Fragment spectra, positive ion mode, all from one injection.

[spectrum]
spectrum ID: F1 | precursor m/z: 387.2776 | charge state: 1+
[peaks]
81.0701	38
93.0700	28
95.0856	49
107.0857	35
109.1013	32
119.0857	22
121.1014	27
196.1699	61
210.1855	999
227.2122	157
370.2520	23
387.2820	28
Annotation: No confident match or formula. Retention 10.0 min.

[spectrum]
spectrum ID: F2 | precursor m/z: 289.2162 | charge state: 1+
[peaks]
81.0701	72 C6H9+
83.0858	31
85.0650	999 C5H9O+
93.0700	33
95.0857	81 C7H11+
105.0701	32
107.0857	50 C8H11+
109.1013	286 C8H13+
119.0857	32
121.1012	40
123.1170	40 C9H15+
145.1013	39
147.1169	33
157.1015	33
159.1169	55 C12H15+
161.0965	56 C11H13O+
163.1121	51 C11H15O+
173.0962	42 C12H13O+
173.1324	32
175.0579	40
175.1122	32
183.1171	29
187.1119	201 C13H15O+
197.1322	38
201.1273	30
215.0887	46
215.1435	130 C15H19O+
225.1653	33
229.1592	52 C16H21O+
231.1747	31
243.1749	49 C17H23O+
243.2121	31
253.1955	57 C19H25+
271.1704	90
271.2059	821 C19H27O+
272.1594	36
Annotation: Composition C19H29O2+; not identified further. Confidence 1.00. Retention 10.0 min.

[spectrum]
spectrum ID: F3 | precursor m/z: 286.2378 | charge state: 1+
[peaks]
79.0545	20
81.0701	93 C6H9+
83.0857	57 C6H11+
85.1013	21
93.0700	43 C7H9+
95.0856	147 C7H11+
97.0647	28
97.1013	44 C7H13+
107.0856	51 C8H11+
109.1012	115 C8H13+
111.0806	27
111.1169	26
121.1012	102 C9H13+
123.1168	36
124.1123	25
125.0962	23
133.1013	20
135.1169	110 C10H15+
138.1277	41 C9H16N+
149.1326	46 C11H17+
152.1435	54 C10H18N+
166.1591	37
191.1795	130 C14H23+
201.1640	44 C15H21+
208.2062	172 C14H26N+
209.1901	75 C14H25O+
218.1903	27
226.2167	37
236.2009	77 C15H26NO+
237.1851	25
251.2009	39
254.2116	999 C15H28NO2+
Annotation: Composition C16H32NO3+; not identified further. Confidence 1.00. Retention 10.0 min.

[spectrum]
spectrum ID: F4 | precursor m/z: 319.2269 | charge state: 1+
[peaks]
81.0712	30
93.0711	29
95.0868	52
97.0661	79
107.0856	82 C8H11+
109.1013	61 C8H13+
119.0856	23
121.1012	47 C9H13+
125.0963	23
133.1013	22
135.1169	33
145.1012	21
147.1170	44 C11H15+
159.1171	24
173.1326	21
215.1795	28
233.1541	34
233.1902	41 C16H25O+
243.1750	21
255.2106	20
261.1852	999 C17H25O2+
283.2057	43 C20H27O+
301.2155	103 C20H29O2+
319.2259	130 precursor
Annotation: Composition C20H31O3+; not identified further. Confidence 1.00. Retention 10.0 min.

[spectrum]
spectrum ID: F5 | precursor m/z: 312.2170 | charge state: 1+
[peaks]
79.0544	111 C6H7+
81.0700	266 C6H9+
83.0857	119 C6H11+
91.0542	157 C7H7+
93.0699	173 C7H9+
95.0855	546 C7H11+
97.1012	248 C7H13+
105.0335	196 C7H5O+
105.0699	126 C8H9+
107.0855	260 C8H11+
109.1012	240 C8H13+
119.0859	101 C9H11+
121.1013	176 C9H13+
123.0805	128 C8H11O+
123.1168	119 C9H15+
125.0961	105 C8H13O+
131.0857	117 C10H11+
133.1013	132 C10H13+
140.1070	999
143.0856	130 C11H11+
147.1167	109 C11H15+
149.0598	284 C9H9O2+
149.0960	193 C10H13O+
158.1177	944 C8H16NO2+
161.0961	164 C11H13O+
163.0755	188 C10H11O2+
170.1176	101 C9H16NO2+
205.1224	234
259.2050	121
267.1775	434
267.2685	229
277.1808	101 C17H25O3+
277.2164	429
294.2429	104
295.1904	154 C17H27O4+
295.2260	118
Annotation: Composition C17H30NO4+; not identified further. Confidence 0.97. Retention 10.1 min.

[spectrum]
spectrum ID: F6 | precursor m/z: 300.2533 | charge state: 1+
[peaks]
81.0700	120 C6H9+
83.0492	25
83.0856	39
86.0600	25
93.0698	70 C7H9+
95.0854	88 C7H11+
97.0647	63 C6H9O+
97.1011	118 C7H13+
100.0756	50 C5H10NO+
109.1011	594 C8H13+
111.1167	124 C8H15+
119.0854	45 C9H11+
121.1011	167 C9H13+
127.1116	950 C8H15O+
129.1272	25
137.0960	50 C9H13O+
139.1116	522 C9H15O+
145.1221	37
155.1065	302 C9H15O2+
156.1382	999 C9H18NO+
157.1221	35
172.1330	409 C9H18NO2+
173.1171	407 C9H17O3+
174.1487	114 C9H20NO2+
183.1740	35
186.1488	21
283.2266	204 C17H31O3+
300.2524	148 precursor
Annotation: Composition C17H34NO3+; not identified further. Confidence 0.99. Retention 10.1 min.

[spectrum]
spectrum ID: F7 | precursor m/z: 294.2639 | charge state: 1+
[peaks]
79.0544	37
81.0336	23
81.0700	52 C6H9+
83.0857	27
85.1013	198 C6H13+
89.0597	999
91.0542	24
93.0699	62 C7H9+
95.0491	40
95.0855	36
97.1011	26
105.0698	31
107.0703	54 C4H11O3+
107.0855	77 C8H11+
109.1012	33
119.0857	28
121.1012	40
125.0961	27
133.0859	299
133.1007	42 C10H13+
135.0805	27
135.1167	32
147.1168	29
149.1324	21
151.0965	767 C6H15O4+
157.0495	73
161.1326	29
170.1175	95
215.2005	28
259.2057	29
277.2149	97
277.2377	219 C15H33O4+
Annotation: Ion C15H36NO4+, likely [M+NH4]+ of C15H32O4; structure open. Confidence 0.95. Retention 10.1 min.
Candidates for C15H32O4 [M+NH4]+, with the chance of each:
45% 2-[2-(2-nonoxyethoxy)ethoxy]ethanol, CCCCCCCCCOCCOCCOCCO
4% 2-[2-[2-(7-methyloctoxy)ethoxy]ethoxy]ethanol, CC(C)CCCCCCOCCOCCOCCO
51% none of these

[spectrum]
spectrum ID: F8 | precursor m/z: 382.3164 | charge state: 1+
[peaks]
79.0545	49 C6H7+
81.0701	61 C6H9+
85.0649	85 C5H9O+
85.1013	169 C6H13+
89.0598	999 C4H9O2+
93.0699	95 C7H9+
95.0856	140 C7H11+
97.1011	56 C7H13+
105.0699	56 C8H9+
107.0703	59 C4H11O3+
107.0855	210 C8H11+
109.0648	60 C7H9O+
109.1012	54 C8H13+
121.1013	63 C9H13+
131.0855	78 C10H11+
133.0859	523 C6H13O3+
135.0804	43 C9H11O+
140.1070	329
149.0961	185 C10H13O+
153.0911	66 C9H13O2+
154.1227	42 C9H16NO+
158.1176	215 C8H16NO2+
163.0755	57
163.1330	130 C8H19O3+
167.1068	200 C10H15O2+
172.1332	98 C9H18NO2+
177.1124	96 C8H17O4+
203.0834	196
215.2006	64
239.1490	244 C10H23O6+
314.2477	76
315.2317	68
332.2585	258
350.2693	257
364.3013	54
365.2901	318 C19H41O6+
Annotation: Composition C19H44NO6+; not identified further. Confidence 1.00. Retention 10.1 min.

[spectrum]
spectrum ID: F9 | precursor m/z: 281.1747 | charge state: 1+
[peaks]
95.0856	22
105.0699	32
161.0962	999 C11H13O+
205.1224	501 C13H17O2+
231.2108	25
Annotation: Ion C16H25O4+, likely [M+H]+ of C16H24O4; structure open. Confidence 1.00. Retention 10.2 min.
Candidates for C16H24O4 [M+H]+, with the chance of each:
18% COCCOCCOC(=O)c1ccc(C(C)(C)C)cc1 (in silico)
82% none of these

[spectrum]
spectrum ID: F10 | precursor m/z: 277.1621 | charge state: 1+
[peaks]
81.0701	15 C6H9+
83.0857	36 C6H11+
93.0700	21 C7H9+
95.0856	23 C7H11+
97.1013	24 C7H13+
105.0699	22 C8H9+
107.0855	31 C8H11+
109.1012	18 C8H13+
119.0855	14 C9H11+
121.1012	23 C9H13+
129.0183	13
131.0856	21 C10H11+
133.0494	16
133.1013	14 C10H13+
135.0263	14 C8H7S+
135.1167	12 C10H15+
147.0263	20 C9H7S+
149.0420	36 C9H9S+
149.0964	18 C10H13O+
151.0577	22 C9H11S+
157.0497	109
161.0421	84 C10H9S+
163.0577	44 C10H11S+
165.0733	17 C10H13S+
175.0577	155 C11H11S+
177.0734	43 C11H13S+
189.0733	250 C12H13S+
191.0890	31 C12H15S+
203.0890	294 C13H15S+
217.1047	150 C14H17S+
226.1719	12
231.1198	30 C15H19S+
259.1479	24
259.2056	24
260.1594	14
277.1620	999 precursor
Annotation: Composition C17H25OS+; not identified further. Confidence 0.91. Retention 10.2 min.

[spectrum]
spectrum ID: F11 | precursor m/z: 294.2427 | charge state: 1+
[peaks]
79.0545	263 C6H7+
81.0337	119 C5H5O+
81.0701	294 C6H9+
83.0857	158 C6H11+
89.0599	92
91.0543	167 C7H7+
93.0699	405 C7H9+
95.0492	260 C6H7O+
95.0855	219 C7H11+
97.1013	169 C7H13+
105.0700	197 C8H9+
107.0856	508 C8H11+
109.0650	95 C7H9O+
109.1013	181 C8H13+
119.0857	142 C9H11+
121.1013	184 C9H13+
125.0962	242 C8H13O+
131.0857	117 C10H11+
133.1013	208 C10H13+
135.0805	221 C9H11O+
135.1168	164 C10H15+
147.1169	185 C11H15+
149.1325	164 C11H17+
151.1119	327 C10H15O+
152.1069	92 C9H14NO+
153.0912	163 C9H13O2+
157.0496	303
161.1326	244 C12H17+
165.1275	138 C11H17O+
170.1177	965 C9H16NO2+
175.1484	94 C13H19+
231.2109	139 C17H27+
241.1952	137 C18H25+
259.1692	149
259.2054	194 C18H27O+
277.2161	999 C18H29O2+
Annotation: Composition C18H32NO2+; not identified further. Confidence 0.93. Retention 10.2 min.

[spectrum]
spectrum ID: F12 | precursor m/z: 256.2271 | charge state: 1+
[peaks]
79.0544	101 C6H7+
81.0701	697 C6H9+
83.0857	475 C6H11+
85.0649	50 C5H9O+
91.0542	76 C7H7+
93.0699	148 C7H9+
95.0855	999 C7H11+
97.0649	69 C6H9O+
97.1012	638 C7H13+
99.0804	58 C6H11O+
105.0699	82 C8H9+
107.0855	183 C8H11+
109.1012	496 C8H13+
111.0804	62 C7H11O+
111.1168	282 C8H15+
119.0855	150 C9H11+
121.1012	426 C9H13+
123.1168	279 C9H15+
125.0961	112 C8H13O+
125.1325	50 C9H17+
133.1012	257 C10H13+
135.1168	146 C10H15+
137.0961	98 C9H13O+
137.1325	165 C10H17+
139.1117	202 C9H15O+
147.1168	265
151.1117	128
161.1325	135 C12H17+
165.1274	122
175.1481	48 C13H19+
179.1794	73 C13H23+
203.1795	597 C15H23+
221.1901	360 C15H25O+
238.2166	55 C15H28NO+
239.2002	104 C15H27O2+
256.2273	241 precursor
Annotation: Composition C15H30NO2+; not identified further. Confidence 0.99. Retention 10.2 min.

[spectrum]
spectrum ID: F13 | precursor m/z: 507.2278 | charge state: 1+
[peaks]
91.0542	28
95.0492	29
95.0855	20
105.0336	449 C7H5O+
107.0855	31
117.0699	275 C9H9+
122.0601	82 C7H8NO+
134.0965	71 C9H12N+
135.0808	24
149.0599	23
224.1071	170 C15H14NO+
238.1228	999 C16H16NO+
252.1019	26
256.1334	223 C16H18NO2+
335.2200	34
420.9935	58
489.3236	29
Annotation: Ion C32H31N2O4+, likely [M+H]+ of C32H30N2O4; structure open. Confidence 1.00. Retention 10.2 min.
Candidates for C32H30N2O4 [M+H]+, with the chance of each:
16% Asperphenamate, O=C(NC(COC(=O)C(Cc1ccccc1)NC(=O)c1ccccc1)Cc1ccccc1)c1ccccc1
84% none of these

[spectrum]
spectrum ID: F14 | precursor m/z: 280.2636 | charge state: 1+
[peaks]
79.0544	153 C6H7+
81.0701	966 C6H9+
83.0857	481 C6H11+
91.0542	170 C7H7+
93.0700	257 C7H9+
95.0856	999 C7H11+
97.0649	117 C6H9O+
97.1013	398 C7H13+
100.0757	157 C5H10NO+
105.0700	196 C8H9+
107.0856	271 C8H11+
109.1012	688 C8H13+
111.0805	134 C7H11O+
111.1169	121 C8H15+
114.0914	165 C6H12NO+
119.0856	262 C9H11+
121.1012	341 C9H13+
123.1169	369 C9H15+
128.1071	121 C7H14NO+
133.1012	393 C10H13+
135.1167	294 C10H15+
137.0961	106 C9H13O+
137.1325	152 C10H17+
147.1169	321 C11H15+
149.0235	574
149.1326	196 C11H17+
150.0268	517
161.1326	241
163.1482	151 C12H19+
165.1639	129 C12H21+
175.1480	146
179.1798	110 C13H23+
189.1636	111
245.2266	684 C18H29+
263.2370	657 C18H31O+
280.2647	426 precursor
Annotation: Composition C18H34NO+; not identified further. Confidence 0.99. Retention 10.2 min.

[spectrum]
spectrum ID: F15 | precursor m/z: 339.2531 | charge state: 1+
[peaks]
83.0856	23
85.0649	27
95.0491	957 C6H7O+
105.0699	25
109.1012	61 C8H13+
113.0597	999 C6H9O2+
119.0855	55 C9H11+
121.1011	234 C9H13+
127.1116	33
133.1011	21
143.0855	24
145.1011	73 C11H13+
147.0804	31
159.1168	44 C12H15+
161.0960	25
161.1324	46 C12H17+
163.1117	44 C11H15O+
165.0910	24
175.1481	20
185.1324	98 C14H17+
203.1431	144
220.1122	22
221.1536	457 C14H21O2+
239.1641	174 C14H23O3+
Annotation: Ion C20H35O4+, likely [M+H]+ of C20H34O4; structure open. Confidence 0.88. Retention 10.2 min.

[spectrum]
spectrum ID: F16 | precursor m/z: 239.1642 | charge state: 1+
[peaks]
81.0337	24
81.0701	46 C6H9+
85.0285	22 C4H5O2+
85.0649	43 C5H9O+
93.0699	42 C7H9+
95.0492	867 C6H7O+
95.0855	40 C7H11+
105.0335	105
105.0699	53 C8H9+
107.0855	36 C8H11+
109.1012	94 C8H13+
113.0597	999 C6H9O2+
119.0856	99 C9H11+
121.1012	222 C9H13+
123.0805	27 C8H11O+
133.1012	35 C10H13+
143.0855	38 C11H11+
145.1012	93 C11H13+
147.0804	33
147.1170	22 C11H15+
157.1010	29 C12H13+
159.1170	47 C12H15+
161.0963	25 C11H13O+
161.1325	47 C12H17+
163.0754	88
163.1117	31 C11H15O+
185.1324	69 C14H17+
203.1432	63 C14H19O+
221.1532	51 C14H21O2+
Annotation: Level 3: related to the [M+H]+ ion of 7-methylidene-10-oxo-4-propan-2-ylundec-5-enoic acid, C=C(C=CC(CCC(=O)O)C(C)C)CCC(C)=O, with -CH2 (-14.0157 Da). (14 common, 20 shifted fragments) Ion C14H23O3+, neutral C14H22O3. Treat the relationship as a lead only. May be an in-source fragment of F15. Retention 10.2 min.

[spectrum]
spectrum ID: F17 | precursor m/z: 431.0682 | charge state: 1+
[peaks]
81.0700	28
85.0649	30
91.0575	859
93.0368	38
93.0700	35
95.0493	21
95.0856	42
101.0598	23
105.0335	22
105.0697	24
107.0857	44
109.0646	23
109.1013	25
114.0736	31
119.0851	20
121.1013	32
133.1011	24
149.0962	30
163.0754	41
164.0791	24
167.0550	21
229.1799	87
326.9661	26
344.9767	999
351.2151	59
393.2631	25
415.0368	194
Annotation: Not annotated. Retention 10.3 min.

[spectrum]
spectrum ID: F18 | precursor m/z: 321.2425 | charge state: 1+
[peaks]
81.0701	171 C6H9+
83.0856	50 C6H11+
85.0650	74 C5H9O+
93.0700	225 C7H9+
95.0856	198 C7H11+
105.0699	107 C8H9+
107.0856	348 C8H11+
109.1013	396 C8H13+
119.0856	132 C9H11+
121.1012	285 C9H13+
123.0806	60 C8H11O+
123.1168	365 C9H15+
131.0856	72 C10H11+
133.1012	136 C10H13+
135.1169	184 C10H15+
137.1325	47 C10H17+
139.1116	47 C9H15O+
145.1013	81 C11H13+
147.1169	154 C11H15+
149.1326	999 C11H17+
151.1118	55 C10H15O+
159.1169	112 C12H15+
161.1327	75 C12H17+
165.0909	62 C10H13O2+
173.1325	80 C13H17+
175.1482	130 C13H19+
181.1226	60 C11H17O2+
187.1486	70 C14H19+
201.1637	68 C15H21+
219.1381	131 C14H19O2+
247.1690	74 C16H23O2+
257.2265	155 C19H29+
275.2367	78 C19H31O+
285.2209	222 C20H29O+
303.2316	712 C20H31O2+
321.2425	157 precursor
Annotation: Composition C20H33O3+; not identified further. Confidence 1.00. Retention 10.3 min.

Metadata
Source given for the study: environmental samples
Acquired on: Q Exactive
Preparation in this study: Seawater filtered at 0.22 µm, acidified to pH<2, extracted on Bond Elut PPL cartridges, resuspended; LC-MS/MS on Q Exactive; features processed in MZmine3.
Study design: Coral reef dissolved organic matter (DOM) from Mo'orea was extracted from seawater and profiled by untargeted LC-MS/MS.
Setting: coral reef, Mo'orea
Method: Q Exactive LC-MS/MS, PPL extract
Material: seawater DOM (PPL extract)
Study: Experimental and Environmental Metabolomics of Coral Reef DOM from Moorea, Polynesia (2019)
